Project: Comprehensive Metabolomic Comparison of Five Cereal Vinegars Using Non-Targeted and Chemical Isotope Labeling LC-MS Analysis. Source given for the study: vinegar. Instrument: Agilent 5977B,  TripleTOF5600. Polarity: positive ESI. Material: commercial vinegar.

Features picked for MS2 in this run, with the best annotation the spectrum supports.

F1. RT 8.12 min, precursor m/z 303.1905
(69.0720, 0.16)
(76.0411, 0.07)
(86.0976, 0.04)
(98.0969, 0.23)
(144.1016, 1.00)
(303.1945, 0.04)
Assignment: C14H27N2O5+; most likely C14H26N2O5 as [M+H]+. No structure assigned. Likely class: Carboxylic acids and derivatives. Confidence 0.93.

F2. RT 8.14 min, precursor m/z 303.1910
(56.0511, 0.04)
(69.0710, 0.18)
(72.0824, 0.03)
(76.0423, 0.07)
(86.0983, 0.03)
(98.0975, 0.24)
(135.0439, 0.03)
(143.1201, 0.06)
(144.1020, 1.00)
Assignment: C14H27N2O5+; most likely C14H26N2O5 as [M+H]+. No structure assigned. Confidence 0.92.

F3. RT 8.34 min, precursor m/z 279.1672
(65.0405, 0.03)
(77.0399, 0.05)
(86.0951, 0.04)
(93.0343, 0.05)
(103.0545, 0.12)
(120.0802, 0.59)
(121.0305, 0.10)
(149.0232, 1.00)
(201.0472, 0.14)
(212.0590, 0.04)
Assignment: C15H23N2O3+; most likely C15H22N2O3 as [M+H]+. No structure assigned. Likely class: Carboxylic acids and derivatives. Confidence 0.99.
Possible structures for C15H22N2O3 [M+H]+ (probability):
H-Leu-Phe-OH, CC(C)CC(N)C(=O)NC(Cc1ccccc1)C(=O)O: 0.05
H-Phe-Leu-OH, CC(C)CC(NC(=O)C(N)Cc1ccccc1)C(=O)O: 0.05
not listed: 0.90

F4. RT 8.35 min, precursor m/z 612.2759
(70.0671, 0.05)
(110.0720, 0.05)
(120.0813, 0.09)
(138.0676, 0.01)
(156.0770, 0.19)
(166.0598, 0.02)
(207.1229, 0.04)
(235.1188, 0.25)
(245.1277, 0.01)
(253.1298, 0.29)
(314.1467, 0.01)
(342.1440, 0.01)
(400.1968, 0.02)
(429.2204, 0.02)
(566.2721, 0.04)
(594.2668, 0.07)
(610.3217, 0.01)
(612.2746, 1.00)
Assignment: C29H38N7O8+; most likely C29H37N7O8 as [M+H]+. No structure assigned. Confidence 0.99.

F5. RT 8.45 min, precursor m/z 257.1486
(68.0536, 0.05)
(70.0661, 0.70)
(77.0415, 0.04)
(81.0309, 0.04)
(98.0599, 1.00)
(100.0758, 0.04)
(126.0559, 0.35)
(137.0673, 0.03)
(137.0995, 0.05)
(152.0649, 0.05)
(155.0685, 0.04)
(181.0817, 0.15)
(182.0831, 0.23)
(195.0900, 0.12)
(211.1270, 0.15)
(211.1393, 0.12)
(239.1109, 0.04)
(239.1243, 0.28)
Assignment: C12H21N2O4+; most likely C12H20N2O4 as [M+H]+. No structure assigned. Likely class: Carboxylic acids and derivatives. Confidence 0.90.

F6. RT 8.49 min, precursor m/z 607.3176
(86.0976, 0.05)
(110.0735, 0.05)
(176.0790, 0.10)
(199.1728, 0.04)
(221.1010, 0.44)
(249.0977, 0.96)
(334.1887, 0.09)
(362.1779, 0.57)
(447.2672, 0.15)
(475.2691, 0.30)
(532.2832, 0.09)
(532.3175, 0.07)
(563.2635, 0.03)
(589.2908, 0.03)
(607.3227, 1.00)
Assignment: C27H43N8O8+; most likely C27H42N8O8 as [M+H]+. No structure assigned. Confidence 0.92.

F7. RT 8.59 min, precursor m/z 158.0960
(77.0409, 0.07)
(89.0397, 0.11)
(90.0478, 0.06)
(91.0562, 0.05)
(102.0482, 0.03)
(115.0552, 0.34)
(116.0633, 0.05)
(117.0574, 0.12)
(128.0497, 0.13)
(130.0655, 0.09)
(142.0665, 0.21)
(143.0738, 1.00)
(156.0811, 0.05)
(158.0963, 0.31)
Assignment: Ion formula C11H12N+; adduct and structure open. Possibly formed in the source. Confidence 1.00.

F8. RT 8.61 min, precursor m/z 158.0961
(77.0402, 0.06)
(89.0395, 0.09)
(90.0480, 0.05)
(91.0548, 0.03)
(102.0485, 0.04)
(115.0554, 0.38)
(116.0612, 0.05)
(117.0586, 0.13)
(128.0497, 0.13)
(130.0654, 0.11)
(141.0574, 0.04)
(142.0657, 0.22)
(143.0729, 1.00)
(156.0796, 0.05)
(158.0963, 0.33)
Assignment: Ion formula C11H12N+; adduct and structure open. Possibly formed in the source. Confidence 1.00.

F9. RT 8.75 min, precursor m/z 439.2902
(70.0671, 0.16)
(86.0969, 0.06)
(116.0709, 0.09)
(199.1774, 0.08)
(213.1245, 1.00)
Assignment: C22H39N4O5+; most likely C22H38N4O5 as [M+H]+. No structure assigned. Confidence 0.97.
Possible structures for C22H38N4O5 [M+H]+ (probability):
CCC(C)C(N)C(=O)NC(CC(C)C)C(=O)N1CCCC1C(=O)N1CCCC1C(=O)O: 0.06
CCC(C)C(NC(=O)C(N)CC(C)C)C(=O)N1CCCC1C(=O)N1CCCC1C(=O)O (in silico): 0.04
CCC(C)C(N)C(=O)NC(C(=O)N1CCCC1C(=O)N1CCCC1C(=O)O)C(C)CC (in silico): 0.03
CC(C)CC(N)C(=O)NC(CC(C)C)C(=O)N1CCCC1C(=O)N1CCCC1C(=O)O (in silico): 0.03
not listed: 0.84

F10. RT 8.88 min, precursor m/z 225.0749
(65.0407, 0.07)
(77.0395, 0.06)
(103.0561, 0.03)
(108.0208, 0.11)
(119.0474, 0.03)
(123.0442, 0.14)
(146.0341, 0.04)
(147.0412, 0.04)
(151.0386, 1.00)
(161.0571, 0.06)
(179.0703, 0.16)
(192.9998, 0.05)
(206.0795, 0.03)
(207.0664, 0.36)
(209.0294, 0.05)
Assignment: C11H13O5+; most likely C11H12O5 as [M+H]+. No structure assigned. Confidence 1.00.
Possible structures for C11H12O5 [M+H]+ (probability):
4-(4-hydroxy-3-methoxyphenyl)-4-oxobutanoic acid, COc1cc(C(=O)CCC(=O)O)ccc1O: 0.10
not listed: 0.90

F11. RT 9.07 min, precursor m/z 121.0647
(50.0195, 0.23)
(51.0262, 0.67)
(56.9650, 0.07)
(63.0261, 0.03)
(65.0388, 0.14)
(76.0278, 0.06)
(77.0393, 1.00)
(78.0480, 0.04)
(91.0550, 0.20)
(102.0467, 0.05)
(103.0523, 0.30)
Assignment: Ion formula C8H9O+; adduct and structure open. Confidence 1.00.

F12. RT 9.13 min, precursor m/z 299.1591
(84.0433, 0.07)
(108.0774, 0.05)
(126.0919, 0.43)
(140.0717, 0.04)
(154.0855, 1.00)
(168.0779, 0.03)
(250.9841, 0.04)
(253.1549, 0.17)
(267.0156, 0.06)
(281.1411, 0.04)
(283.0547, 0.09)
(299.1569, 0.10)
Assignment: Ion formula C14H23N2O5+; adduct and structure open. Confidence 1.00.

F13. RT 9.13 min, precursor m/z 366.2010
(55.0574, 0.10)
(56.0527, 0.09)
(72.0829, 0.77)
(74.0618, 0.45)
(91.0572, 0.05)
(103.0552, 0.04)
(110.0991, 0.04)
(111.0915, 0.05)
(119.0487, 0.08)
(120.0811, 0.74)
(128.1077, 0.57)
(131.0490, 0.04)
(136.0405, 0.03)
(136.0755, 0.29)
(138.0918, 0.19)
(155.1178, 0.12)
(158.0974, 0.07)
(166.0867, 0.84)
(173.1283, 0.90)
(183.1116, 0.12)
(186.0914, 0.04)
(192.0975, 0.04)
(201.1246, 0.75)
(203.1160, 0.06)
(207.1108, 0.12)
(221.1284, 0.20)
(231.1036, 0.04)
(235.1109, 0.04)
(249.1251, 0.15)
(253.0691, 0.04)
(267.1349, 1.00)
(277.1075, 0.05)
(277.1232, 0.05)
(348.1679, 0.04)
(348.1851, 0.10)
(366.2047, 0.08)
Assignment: C18H28N3O5+; most likely C18H27N3O5 as [M+H]+. No structure assigned. Likely class: Polypeptides. Confidence 0.96.
Possible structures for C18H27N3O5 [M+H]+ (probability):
Val-Thr-Phe, CC(C)C(N)C(=O)NC(C(=O)NC(Cc1ccccc1)C(=O)O)C(C)O: 0.44
not listed: 0.56

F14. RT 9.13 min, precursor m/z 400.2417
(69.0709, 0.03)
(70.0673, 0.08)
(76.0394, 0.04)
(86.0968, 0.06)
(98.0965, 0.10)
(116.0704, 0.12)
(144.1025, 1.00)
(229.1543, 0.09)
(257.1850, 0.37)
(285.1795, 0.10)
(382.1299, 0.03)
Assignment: C19H34N3O6+; most likely C19H33N3O6 as [M+H]+. No structure assigned. Confidence 0.98.

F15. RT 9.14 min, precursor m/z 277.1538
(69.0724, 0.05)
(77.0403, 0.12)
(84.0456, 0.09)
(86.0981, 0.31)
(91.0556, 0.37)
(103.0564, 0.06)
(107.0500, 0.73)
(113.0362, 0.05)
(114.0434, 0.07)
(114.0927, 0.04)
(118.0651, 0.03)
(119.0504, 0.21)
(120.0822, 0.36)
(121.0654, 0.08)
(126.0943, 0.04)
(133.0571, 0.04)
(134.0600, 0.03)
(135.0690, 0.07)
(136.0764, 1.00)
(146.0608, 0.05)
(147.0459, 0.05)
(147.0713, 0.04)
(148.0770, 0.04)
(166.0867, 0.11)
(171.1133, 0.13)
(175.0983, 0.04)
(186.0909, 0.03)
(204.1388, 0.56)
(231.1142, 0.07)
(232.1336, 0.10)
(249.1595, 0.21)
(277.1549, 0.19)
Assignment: Formula C15H20N2O3, ion [M+H]+. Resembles Cyclo(Tyr-Leu) (CC(C)CC1NC(=O)C(Cc2ccc(O)cc2)NC1=O) but not peak for peak; possibly an isomer. Compound class: Organic acids and derivatives / Carboxylic acids and derivatives.

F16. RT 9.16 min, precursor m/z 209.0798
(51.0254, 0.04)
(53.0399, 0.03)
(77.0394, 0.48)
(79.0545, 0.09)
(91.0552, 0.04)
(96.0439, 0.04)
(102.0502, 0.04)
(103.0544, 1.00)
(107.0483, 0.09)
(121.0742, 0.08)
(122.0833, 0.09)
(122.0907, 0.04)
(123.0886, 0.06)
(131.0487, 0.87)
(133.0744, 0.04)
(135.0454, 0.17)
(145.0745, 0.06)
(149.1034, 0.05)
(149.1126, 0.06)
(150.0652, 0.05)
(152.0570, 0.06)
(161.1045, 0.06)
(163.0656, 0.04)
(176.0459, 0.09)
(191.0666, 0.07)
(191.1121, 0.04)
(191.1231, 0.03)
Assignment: C11H13O4+; most likely C11H12O4 as [M+H]+. No structure assigned. Confidence 0.91.

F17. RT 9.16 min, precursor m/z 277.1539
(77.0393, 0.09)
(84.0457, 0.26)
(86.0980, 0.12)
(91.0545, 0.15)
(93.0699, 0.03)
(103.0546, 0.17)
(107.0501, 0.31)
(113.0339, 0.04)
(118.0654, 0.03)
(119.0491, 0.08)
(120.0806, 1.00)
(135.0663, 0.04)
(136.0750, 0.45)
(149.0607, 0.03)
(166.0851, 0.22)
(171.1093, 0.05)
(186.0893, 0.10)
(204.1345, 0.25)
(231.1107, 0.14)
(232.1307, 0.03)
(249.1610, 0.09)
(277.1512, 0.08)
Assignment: Ion formula C15H21N2O3+; adduct and structure open. Likely class: Carboxylic acids and derivatives. Confidence 1.00.
Possible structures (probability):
Cyclo(Tyr-Leu), CC(C)CC1NC(=O)C(Cc2ccc(O)cc2)NC1=O as [M+H]+: 0.21
CCC(C)C1NC(=O)C(Cc2ccc(O)cc2)NC1=O as [M+H]+: 0.21
H-Leu-Tyr-OH, CC(C)CC(N)C(=O)NC(Cc1ccc(O)cc1)C(=O)O as [M+H-H2O]+: 0.03
not listed: 0.55

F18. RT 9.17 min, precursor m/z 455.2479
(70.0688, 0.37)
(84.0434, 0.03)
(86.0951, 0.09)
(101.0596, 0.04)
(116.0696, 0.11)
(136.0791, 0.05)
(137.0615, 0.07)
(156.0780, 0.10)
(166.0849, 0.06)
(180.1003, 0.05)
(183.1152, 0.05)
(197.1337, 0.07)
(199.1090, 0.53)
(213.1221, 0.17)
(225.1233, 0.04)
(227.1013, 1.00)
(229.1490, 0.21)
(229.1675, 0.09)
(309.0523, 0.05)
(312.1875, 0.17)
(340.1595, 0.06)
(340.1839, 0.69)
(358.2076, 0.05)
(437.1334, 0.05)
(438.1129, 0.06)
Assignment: C21H35N4O7+; most likely C21H34N4O7 as [M+H]+. No structure assigned. Likely class: Polypeptides. Confidence 0.96.
Possible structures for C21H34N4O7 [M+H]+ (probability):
CCC(C)C(NC(=O)C(CCC(=O)O)NC(=O)C1CCCN1)C(=O)N1CCCC1C(=O)O (in silico): 0.07
CC(C)CC(NC(=O)C(CCC(=O)O)NC(=O)C1CCCN1)C(=O)N1CCCC1C(=O)O (in silico): 0.04
not listed: 0.89
